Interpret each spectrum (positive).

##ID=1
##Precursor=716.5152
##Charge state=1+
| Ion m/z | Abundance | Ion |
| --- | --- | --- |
| 575.4985 | 100 | C37H67O4+ |
| 576.5027 | 49 |  |
| 716.5251 | 21 | precursor |
| 573.4702 | 13 |  |
| 574.5075 | 9 |  |
| 372.1843 | 9 |  |
| 577.4980 | 7 |  |
| 315.0796 | 7 |  |
| 556.5317 | 7 |  |
| 91.0530 | 5 | C7H7+ |
| 412.0253 | 5 |  |
| 612.9836 | 5 |  |
| 111.1101 | 4 |  |
| 398.2133 | 4 |  |
| 104.1031 | 4 |  |
| 412.9604 | 4 |  |
| 320.9508 | 4 |  |
| 367.9767 | 4 |  |
Lipid: PE 34:2 (C39H74NO8P, [M+H]+). RT = 547 s

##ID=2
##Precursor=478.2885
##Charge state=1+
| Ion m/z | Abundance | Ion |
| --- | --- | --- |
| 337.2741 | 100 | C21H37O3+ |
| 306.2716 | 30 |  |
| 338.2793 | 16 |  |
| 346.0105 | 14 |  |
| 339.2616 | 13 | C17H40O4P+ |
| 347.2031 | 11 |  |
| 370.9681 | 9 |  |
| 98.9815 | 8 |  |
| 459.2802 | 7 |  |
| 99.1235 | 7 |  |
| 476.2362 | 7 |  |
| 338.3878 | 6 |  |
| 347.0081 | 6 |  |
| 414.9572 | 6 |  |
| 245.2157 | 6 |  |
| 410.0738 | 6 |  |
| 444.3896 | 6 |  |
| 302.0164 | 5 |  |
lysophosphatidylethanolamine; LPE 18:2; C23H44NO7P; [M+H]+. RT = 559 s

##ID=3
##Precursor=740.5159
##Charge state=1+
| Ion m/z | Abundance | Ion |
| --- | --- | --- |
| 599.5002 | 100 | C39H67O4+ |
| 600.4995 | 45 |  |
| 601.5197 | 38 | C39H69O4+ |
| 740.5168 | 16 | precursor |
| 602.5248 | 13 |  |
| 597.4534 | 8 |  |
| 313.2762 | 6 |  |
| 738.4917 | 6 |  |
| 330.2955 | 5 |  |
| 105.0642 | 5 |  |
| 95.0764 | 4 |  |
| 97.0593 | 4 |  |
| 542.3184 | 3 |  |
| 598.4807 | 3 |  |
| 723.4871 | 3 |  |
| 396.1663 | 3 |  |
| 93.0628 | 2 |  |
| 367.2800 | 2 |  |
phosphatidylethanolamine; PE 36:4; C41H74NO8P; [M+H]+. RT = 572 s

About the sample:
Sample origin: Homo sapiens
MS platform: micrOTOF-Q II
Study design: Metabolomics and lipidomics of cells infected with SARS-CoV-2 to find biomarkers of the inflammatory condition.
Sample metadata: method: HPLC-MS, micrOTOF-Q II
Study: Study on the metabolomics and lipidomics approach of cells infected by SARS-CoV-2 virus (Brazil)
Keywords: mass spectrometry, metabolomics, lipidomics, SARS-CoV-2
